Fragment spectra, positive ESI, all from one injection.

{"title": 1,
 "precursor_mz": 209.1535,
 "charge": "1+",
 "data": {"55.0550": [100, "C4H7+"], "67.0549": [13, "C5H7+"], "69.0341": [7, "C4H5O+"], "71.0497": [8, "C4H7O+"], "81.0704": [17, "C6H9+"], "83.0497": [67, "C5H7O+"], "83.0860": [47, "C6H11+"], "91.0547": [7, "C7H7+"], "93.0703": [11, "C7H9+"], "95.0495": [60, "C6H7O+"], "95.0857": [7, "C7H11+"], "97.0650": [7, "C6H9O+"], "97.1015": [9, "C7H13+"], "99.0444": [7, "C5H7O2+"], "105.0704": [11, "C8H9+"], "107.0857": [19, "C8H11+"], "109.0651": [8, "C7H9O+"], "109.1014": [20, "C8H13+"], "111.0807": [12, "C7H11O+"], "119.0857": [6, "C9H11+"], "121.1011": [9, "C9H13+"], "123.1170": [9, "C9H15+"], "125.0963": [11, "C8H13O+"], "133.1012": [10, "C10H13+"], "151.1117": [34, "C10H15O+"], "153.0914": [8, "C9H13O2+"], "167.1428": [50, "C11H19O+"], "209.1534": [33, "C13H21O2+ precursor"]}}
Annotation: The ion is C13H21O2+. Energy setting: 27.5.

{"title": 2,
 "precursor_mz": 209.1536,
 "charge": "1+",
 "data": {"55.0550": [100, "C4H7+"], "67.0550": [22, "C5H7+"], "69.0706": [12, "C5H9+"], "71.0497": [14, "C4H7O+"], "79.0547": [17, "C6H7+"], "81.0704": [40, "C6H9+"], "83.0496": [67, "C5H7O+"], "83.0860": [41, "C6H11+"], "91.0546": [24, "C7H7+"], "93.0702": [33, "C7H9+"], "95.0495": [43, "C6H7O+"], "95.0858": [24, "C7H11+"], "97.0654": [11, "C6H9O+"], "97.1013": [9, "C7H13+"], "99.0444": [18, "C5H7O2+"], "105.0700": [19, "C8H9+"], "107.0857": [39, "C8H11+"], "109.0650": [22, "C7H9O+"], "109.1014": [28, "C8H13+"], "111.0807": [12, "C7H11O+"], "121.1012": [48, "C9H13+"], "125.0959": [17, "C8H13O+"], "131.0857": [11, "C10H11+"], "133.1010": [24, "C10H13+"], "151.1115": [32, "C10H15O+"], "167.1428": [46, "C11H19O+"], "191.1429": [9, "C13H19O+"], "209.1530": [37, "C13H21O2+ precursor"]}}
Annotation: The ion is C13H21O2+. Energy setting: 27.5.

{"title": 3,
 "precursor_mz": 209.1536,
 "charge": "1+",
 "data": {"55.0551": [15, "C4H7+"], "57.0706": [12, "C4H9+"], "67.0549": [12, "C5H7+"], "69.0705": [36, "C5H9+"], "71.0497": [20, "C4H7O+"], "79.0549": [14, "C6H7+"], "81.0703": [31, "C6H9+"], "85.0289": [62, "C4H5O2+"], "91.0545": [14, "C7H7+"], "93.0702": [28, "C7H9+"], "95.0858": [18, "C7H11+"], "97.0650": [24, "C6H9O+"], "105.0700": [16, "C8H9+"], "107.0857": [47, "C8H11+"], "109.0650": [83, "C7H9O+"], "109.1013": [11, "C8H13+"], "111.0805": [27, "C7H11O+"], "121.1012": [19, "C9H13+"], "123.0804": [18, "C8H11O+"], "123.1168": [20, "C9H15+"], "131.0856": [13, "C10H11+"], "133.1010": [12, "C10H13+"], "135.1168": [11, "C10H15+"], "149.0958": [10, "C10H13O+"], "151.1116": [100, "C10H15O+"], "163.1479": [12, "C12H19+"], "191.1427": [23, "C13H19O+"], "209.1533": [85, "C13H21O2+ precursor"]}}
Annotation: The ion is C13H21O2+. Energy setting: 27.5.

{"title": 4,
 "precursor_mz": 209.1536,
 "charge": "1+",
 "data": {"55.0550": [85, "C4H7+"], "56.9656": 21, "67.0549": [17, "C5H7+"], "69.0342": [14, "C4H5O+"], "69.0706": [16, "C5H9+"], "79.0548": [17, "C6H7+"], "81.0340": [25, "C5H5O+"], "81.0703": [25, "C6H9+"], "83.0496": [42, "C5H7O+"], "83.0861": [28, "C6H11+"], "85.0652": [13, "C5H9O+"], "91.0546": [16, "C7H7+"], "93.0701": [52, "C7H9+"], "95.0494": [61, "C6H7O+"], "95.0859": [16, "C7H11+"], "98.9754": 13, "99.0444": [13, "C5H7O2+"], "105.0700": [19, "C8H9+"], "107.0857": [49, "C8H11+"], "109.1011": [19, "C8H13+"], "111.0804": [12, "C7H11O+"], "119.0854": [15, "C9H11+"], "121.1012": [100, "C9H13+"], "133.1010": [15, "C10H13+"], "151.1113": [25, "C10H15O+"], "167.1428": [29, "C11H19O+"], "177.0066": 18, "209.1533": [34, "C13H21O2+ precursor"]}}
Annotation: The ion is C13H21O2+. Energy setting: 27.5.

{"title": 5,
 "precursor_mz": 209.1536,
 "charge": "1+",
 "data": {"55.0549": 3, "57.0708": [11, "C4H9+"], "67.0550": [5, "C5H7+"], "69.0341": [13, "C4H5O+"], "69.0706": [5, "C5H9+"], "71.0499": [7, "C4H7O+"], "79.0548": [6, "C6H7+"], "81.0704": [12, "C6H9+"], "85.0653": [6, "C5H9O+"], "91.0548": [7, "C7H7+"], "93.0703": [15, "C7H9+"], "95.0496": [9, "C6H7O+"], "95.0857": [6, "C7H11+"], "99.0445": [4, "C5H7O2+"], "105.0702": [7, "C8H9+"], "107.0860": [12, "C8H11+"], "109.0651": [49, "C7H9O+"], "121.1010": 3, "125.0960": [11, "C8H13O+"], "131.0858": [5, "C10H11+"], "133.1012": [5, "C10H13+"], "135.0804": [4, "C9H11O+"], "149.0963": 3, "151.1117": [100, "C10H15O+"], "153.0909": 4, "191.1427": [7, "C13H19O+"], "209.1539": [12, "C13H21O2+ precursor"]}}
Annotation: Ion C13H21O2+, likely [M+H]+ of C13H20O2; structure open. Energy setting: 27.5.

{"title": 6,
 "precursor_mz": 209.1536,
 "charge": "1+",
 "data": {"55.0550": [5, "C4H7+"], "56.9656": 8, "57.0706": [5, "C4H9+"], "59.0500": [7, "C3H7O+"], "67.0551": [7, "C5H7+"], "69.0705": [11, "C5H9+"], "71.0498": [11, "C4H7O+"], "79.0547": [9, "C6H7+"], "81.0704": [41, "C6H9+"], "83.0859": [5, "C6H11+"], "91.0546": [8, "C7H7+"], "93.0702": [21, "C7H9+"], "95.0493": [5, "C6H7O+"], "95.0860": [8, "C7H11+"], "105.0701": [12, "C8H9+"], "107.0858": [28, "C8H11+"], "109.0650": [16, "C7H9O+"], "109.1012": [7, "C8H13+"], "121.1010": [11, "C9H13+"], "123.1169": [20, "C9H15+"], "131.0854": [6, "C10H11+"], "133.1011": [63, "C10H13+"], "139.1116": [5, "C9H15O+"], "149.1327": [9, "C11H17+"], "151.1116": [54, "C10H15O+"], "173.1320": [8, "C13H17+"], "191.1424": [15, "C13H19O+"], "209.1534": [100, "C13H21O2+ precursor"]}}
Annotation: The ion is C13H21O2+. Energy setting: 27.5.

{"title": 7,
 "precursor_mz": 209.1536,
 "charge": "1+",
 "data": {"55.0551": [13, "C4H7+"], "69.0342": [12, "C4H5O+"], "69.0705": [12, "C5H9+"], "79.0548": [12, "C6H7+"], "81.0704": [17, "C6H9+"], "83.0497": [18, "C5H7O+"], "91.0547": [11, "C7H7+"], "93.0703": [14, "C7H9+"], "95.0494": [11, "C6H7O+"], "95.0859": [22, "C7H11+"], "105.0701": [21, "C8H9+"], "107.0858": [37, "C8H11+"], "109.0652": [13, "C7H9O+"], "109.1015": [13, "C8H13+"], "121.0649": [8, "C8H9O+"], "121.1013": [41, "C9H13+"], "123.0804": [10, "C8H11O+"], "125.0960": [9, "C8H13O+"], "131.0856": [11, "C10H11+"], "133.1013": [14, "C10H13+"], "135.0806": [11, "C9H11O+"], "147.1166": [9, "C11H15+"], "149.0963": [11, "C10H13O+"], "149.1325": [15, "C11H17+"], "151.1117": [100, "C10H15O+"], "165.1273": [9, "C11H17O+"], "173.1320": [9, "C13H17+"], "191.1429": [23, "C13H19O+"]}}
Annotation: The ion is C13H21O2+. Energy setting: 27.5.

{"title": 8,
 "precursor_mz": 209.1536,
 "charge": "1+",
 "data": {"55.0550": [46, "C4H7+"], "67.0549": [18, "C5H7+"], "69.0342": [37, "C4H5O+"], "69.0705": [20, "C5H9+"], "79.0547": [17, "C6H7+"], "81.0704": [23, "C6H9+"], "83.0497": [28, "C5H7O+"], "91.0546": [17, "C7H7+"], "93.0702": [34, "C7H9+"], "95.0495": [21, "C6H7O+"], "95.0859": [26, "C7H11+"], "97.1014": [19, "C7H13+"], "105.0701": [23, "C8H9+"], "107.0857": [64, "C8H11+"], "109.1014": [23, "C8H13+"], "119.0854": [17, "C9H11+"], "121.1012": [50, "C9H13+"], "125.0960": [100, "C8H13O+"], "133.1012": [20, "C10H13+"], "135.0800": [16, "C9H11O+"], "149.0959": [98, "C10H13O+"], "149.1324": [18, "C11H17+"], "151.1116": [59, "C10H15O+"], "153.0908": [20, "C9H13O2+"], "163.1481": [15, "C12H19+"], "173.1322": [16, "C13H17+"], "191.1427": [38, "C13H19O+"], "209.1533": [59, "C13H21O2+ precursor"]}}
Annotation: The ion is C13H21O2+. Energy setting: 27.5.

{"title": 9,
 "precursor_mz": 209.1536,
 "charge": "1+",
 "data": {"55.0551": [93, "C4H7+"], "67.0550": [10, "C5H7+"], "69.0705": [15, "C5H9+"], "79.0548": [12, "C6H7+"], "81.0704": [13, "C6H9+"], "83.0496": [36, "C5H7O+"], "83.0861": [38, "C6H11+"], "91.0546": [11, "C7H7+"], "93.0702": [49, "C7H9+"], "95.0495": [73, "C6H7O+"], "95.0858": [11, "C7H11+"], "97.1015": [6, "C7H13+"], "99.0444": [6, "C5H7O2+"], "105.0702": [14, "C8H9+"], "107.0858": [46, "C8H11+"], "109.0648": [7, "C7H9O+"], "109.1015": [19, "C8H13+"], "111.0806": [10, "C7H11O+"], "119.0858": [8, "C9H11+"], "121.1012": [100, "C9H13+"], "123.1171": [9, "C9H15+"], "125.0964": [6, "C8H13O+"], "151.1115": [29, "C10H15O+"], "153.0908": [9, "C9H13O2+"], "163.1481": [15, "C12H19+"], "167.1428": [31, "C11H19O+"], "191.1422": 7, "209.1534": [29, "C13H21O2+ precursor"]}}
Annotation: The ion is C13H21O2+. Energy setting: 27.5.

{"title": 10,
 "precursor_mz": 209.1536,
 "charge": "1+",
 "data": {"57.0707": [5, "C4H9+"], "81.0704": 3, "85.0653": [4, "C5H9O+"], "93.0700": 3, "95.0495": [4, "C6H7O+"], "109.0650": [43, "C7H9O+"], "151.1116": [100, "C10H15O+"], "191.1428": [9, "C13H19O+"], "209.1534": [9, "C13H21O2+ precursor"]}}
Annotation: The ion is C13H21O2+. Energy setting: 27.5.

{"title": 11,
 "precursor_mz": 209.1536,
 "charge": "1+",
 "data": {"55.0550": [19, "C4H7+"], "56.9656": 15, "67.0549": [17, "C5H7+"], "69.0341": [19, "C4H5O+"], "69.0706": [19, "C5H9+"], "71.0498": [18, "C4H7O+"], "79.0547": [22, "C6H7+"], "81.0704": [40, "C6H9+"], "83.0497": [24, "C5H7O+"], "91.0546": [31, "C7H7+"], "93.0703": [27, "C7H9+"], "95.0495": [19, "C6H7O+"], "95.0859": [30, "C7H11+"], "105.0702": [36, "C8H9+"], "107.0858": [57, "C8H11+"], "109.0651": [46, "C7H9O+"], "109.1015": [26, "C8H13+"], "121.0648": [15, "C8H9O+"], "121.1012": [55, "C9H13+"], "123.0804": [16, "C8H11O+"], "131.0852": [15, "C10H11+"], "133.1011": [36, "C10H13+"], "135.0804": [30, "C9H11O+"], "137.0960": [25, "C9H13O+"], "149.0961": [18, "C10H13O+"], "149.1323": [20, "C11H17+"], "151.1117": [100, "C10H15O+"], "191.1429": [28, "C13H19O+"]}}
Annotation: The ion is C13H21O2+. Energy setting: 27.5.

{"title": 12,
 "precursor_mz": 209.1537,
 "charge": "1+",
 "data": {"55.0551": [6, "C4H7+"], "67.0550": [11, "C5H7+"], "69.0705": [7, "C5H9+"], "71.0499": [9, "C4H7O+"], "79.0549": [14, "C6H7+"], "81.0704": [47, "C6H9+"], "91.0546": [14, "C7H7+"], "93.0703": [19, "C7H9+"], "95.0495": [30, "C6H7O+"], "95.0860": [11, "C7H11+"], "97.0652": [24, "C6H9O+"], "99.0444": [12, "C5H7O2+"], "105.0702": [34, "C8H9+"], "107.0858": [20, "C8H11+"], "109.0651": [100, "C7H9O+"], "109.1015": [17, "C8H13+"], "119.0858": [9, "C9H11+"], "121.1013": [18, "C9H13+"], "131.0856": [23, "C10H11+"], "133.1012": [98, "C10H13+"], "135.0806": [11, "C9H11O+"], "145.1011": [10, "C11H13+"], "149.1322": [7, "C11H17+"], "153.0908": [15, "C9H13O2+"], "158.1090": 9, "173.1324": [29, "C13H17+"], "191.1428": [19, "C13H19O+"], "209.1538": [15, "C13H21O2+ precursor"]}}
Annotation: The ion is C13H21O2+. Energy setting: 27.5.

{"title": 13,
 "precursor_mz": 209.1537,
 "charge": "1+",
 "data": {"55.0550": [20, "C4H7+"], "67.0549": [15, "C5H7+"], "69.0342": [20, "C4H5O+"], "79.0548": [29, "C6H7+"], "81.0341": [18, "C5H5O+"], "81.0705": [43, "C6H9+"], "83.0498": [19, "C5H7O+"], "91.0548": [28, "C7H7+"], "93.0702": [44, "C7H9+"], "95.0496": [39, "C6H7O+"], "95.0856": [23, "C7H11+"], "105.0702": [44, "C8H9+"], "107.0859": [68, "C8H11+"], "109.0650": [30, "C7H9O+"], "109.1014": [15, "C8H13+"], "119.0858": [31, "C9H11+"], "121.0649": [17, "C8H9O+"], "121.1014": [34, "C9H13+"], "123.0807": [26, "C8H11O+"], "131.0859": [19, "C10H11+"], "133.1010": [17, "C10H13+"], "137.0958": [17, "C9H13O+"], "145.1009": [21, "C11H13+"], "149.0961": [16, "C10H13O+"], "163.1112": [22, "C11H15O+"], "165.1272": [100, "C11H17O+"], "191.1432": [14, "C13H19O+"], "209.1533": [55, "C13H21O2+ precursor"]}}
Annotation: The ion is C13H21O2+. Energy setting: 27.5.

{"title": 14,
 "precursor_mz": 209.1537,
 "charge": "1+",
 "data": {"57.0706": [8, "C4H9+"], "71.0497": [4, "C4H7O+"], "81.0705": [5, "C6H9+"], "85.0653": [7, "C5H9O+"], "95.0495": [5, "C6H7O+"], "109.0651": [49, "C7H9O+"], "151.1117": [100, "C10H15O+"], "191.1423": [6, "C13H19O+"], "209.1531": [8, "C13H21O2+ precursor"]}}
Annotation: The ion is C13H21O2+. Energy setting: 27.5.

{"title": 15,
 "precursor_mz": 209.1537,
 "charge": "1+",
 "data": {"57.0708": [5, "C4H9+"], "67.0549": [4, "C5H7+"], "69.0340": 3, "81.0704": [16, "C6H9+"], "91.0545": 4, "93.0704": [6, "C7H9+"], "95.0494": 4, "95.0858": 4, "105.0700": [4, "C8H9+"], "107.0859": [9, "C8H11+"], "109.0651": [74, "C7H9O+"], "109.1016": [6, "C8H13+"], "119.0855": [9, "C9H11+"], "121.1016": [6, "C9H13+"], "123.0806": [10, "C8H11O+"], "123.1170": [12, "C9H15+"], "131.0853": [4, "C10H11+"], "133.1008": [6, "C10H13+"], "151.1117": [100, "C10H15O+"], "173.1323": [10, "C13H17+"], "191.1428": [10, "C13H19O+"], "209.1535": [35, "C13H21O2+ precursor"]}}
Annotation: The ion is C13H21O2+. Energy setting: 27.5.

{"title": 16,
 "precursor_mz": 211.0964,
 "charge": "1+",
 "data": {"67.0549": [8, "C5H7+"], "79.0547": [10, "C6H7+"], "81.0704": [5, "C6H9+"], "85.0653": [6, "C5H9O+"], "91.0546": [14, "C7H7+"], "93.0701": [5, "C7H9+"], "95.0494": [12, "C6H7O+"], "95.0859": [4, "C7H11+"], "99.0441": [4, "C5H7O2+"], "103.0545": [4, "C8H7+"], "105.0701": [21, "C8H9+"], "110.0365": 3, "118.0414": 4, "119.0489": [9, "C8H7O+"], "121.0650": [5, "C8H9O+"], "123.0441": [71, "C7H7O2+"], "123.0803": [7, "C8H11O+"], "133.0647": [9, "C9H9O+"], "133.1009": [7, "C10H13+"], "137.0595": 4, "147.0437": [7, "C9H7O2+"], "149.0596": 3, "151.0388": [7, "C8H7O3+"], "151.0752": [40, "C9H11O2+"], "167.0697": [6, "C9H11O3+"], "179.0700": [100, "C10H11O3+"], "193.0857": [7, "C11H13O3+"], "211.0959": [15, "C11H15O4+ precursor"]}}
Annotation: The ion is C11H15O4+. Energy setting: 27.5.

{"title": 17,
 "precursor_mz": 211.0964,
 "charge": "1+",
 "data": {"91.0546": [6, "C7H7+"], "105.0701": 4, "119.0492": [5, "C8H7O+"], "122.0363": 7, "137.0596": [100, "C8H9O2+"], "147.0439": [5, "C9H7O2+"], "151.0751": [4, "C9H11O2+"], "179.0700": [4, "C10H11O3+"], "211.0962": [7, "C11H15O4+ precursor"]}}
Annotation: The ion is C11H15O4+. Class: Phenols. Energy setting: 27.5.

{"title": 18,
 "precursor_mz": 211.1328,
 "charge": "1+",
 "data": {"55.0550": [42, "C4H7+"], "57.0706": [15, "C4H9+"], "59.0499": [10, "C3H7O+"], "67.0549": [32, "C5H7+"], "71.0497": [19, "C4H7O+"], "79.0547": [20, "C6H7+"], "81.0704": [36, "C6H9+"], "83.0497": [18, "C5H7O+"], "85.0653": [100, "C5H9O+"], "91.0546": [19, "C7H7+"], "93.0702": [24, "C7H9+"], "95.0494": [10, "C6H7O+"], "95.0858": [15, "C7H11+"], "97.0650": [18, "C6H9O+"], "99.0443": [53, "C5H7O2+"], "101.0599": [28, "C5H9O2+"], "105.0701": [52, "C8H9+"], "107.0856": [16, "C8H11+"], "109.0650": [11, "C7H9O+"], "113.0599": [35, "C6H9O2+"], "119.0856": [30, "C9H11+"], "125.0599": [12, "C7H9O2+"], "133.1011": [56, "C10H13+"], "142.0777": 9, "147.1165": [16, "C11H15+"], "175.1115": [22, "C12H15O+"], "193.1219": [19, "C12H17O2+"], "211.1321": [10, "C12H19O3+ precursor"]}}
Annotation: The ion is C12H19O3+. Energy setting: 27.5.

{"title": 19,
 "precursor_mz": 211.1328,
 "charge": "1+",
 "data": {"55.0551": [33, "C4H7+"], "67.0548": [12, "C5H7+"], "69.0704": [8, "C5H9+"], "71.0497": [15, "C4H7O+"], "79.0547": [18, "C6H7+"], "81.0704": [18, "C6H9+"], "83.0495": [9, "C5H7O+"], "85.0653": [24, "C5H9O+"], "91.0546": [43, "C7H7+"], "93.0702": [30, "C7H9+"], "95.0494": [7, "C6H7O+"], "95.0856": [7, "C7H11+"], "99.0444": [29, "C5H7O2+"], "101.0602": [10, "C5H9O2+"], "105.0701": [100, "C8H9+"], "107.0857": [7, "C8H11+"], "109.0651": [9, "C7H9O+"], "113.0597": [7, "C6H9O2+"], "119.0855": [52, "C9H11+"], "121.1011": [9, "C9H13+"], "131.0855": [12, "C10H11+"], "133.1011": [91, "C10H13+"], "142.0774": 8, "147.1167": [22, "C11H15+"], "157.1009": [8, "C12H13+"], "165.1271": [29, "C11H17O+"], "175.1118": [16, "C12H15O+"], "193.1222": [11, "C12H17O2+"]}}
Annotation: Ion C12H19O3+, likely [M+H]+ of C12H18O3; structure open. Energy setting: 27.5.

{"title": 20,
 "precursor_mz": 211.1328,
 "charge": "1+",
 "data": {"55.0550": [22, "C4H7+"], "56.9655": 11, "67.0549": [13, "C5H7+"], "71.0498": [33, "C4H7O+"], "79.0548": [17, "C6H7+"], "81.0703": [52, "C6H9+"], "83.0859": [20, "C6H11+"], "91.0546": [24, "C7H7+"], "93.0703": [43, "C7H9+"], "95.0495": [25, "C6H7O+"], "95.0857": [15, "C7H11+"], "99.0443": [34, "C5H7O2+"], "105.0701": [45, "C8H9+"], "107.0858": [100, "C8H11+"], "109.0648": [15, "C7H9O+"], "109.1014": [25, "C8H13+"], "111.0808": [17, "C7H11O+"], "113.0599": [31, "C6H9O2+"], "119.0854": [20, "C9H11+"], "121.1013": [13, "C9H13+"], "123.1168": [59, "C9H15+"], "133.1012": [54, "C10H13+"], "135.1167": [11, "C10H15+"], "137.0596": [11, "C8H9O2+"], "151.1116": [88, "C10H15O+"], "175.1119": [17, "C12H15O+"], "193.1229": [13, "C12H17O2+"], "211.1323": [33, "C12H19O3+ precursor"]}}
Annotation: Ion C12H19O3+, likely [M+H]+ of C12H18O3; structure open. Energy setting: 27.5.

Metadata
Study organism: Illicium henryi
MS platform: Q Exactive
Dataset: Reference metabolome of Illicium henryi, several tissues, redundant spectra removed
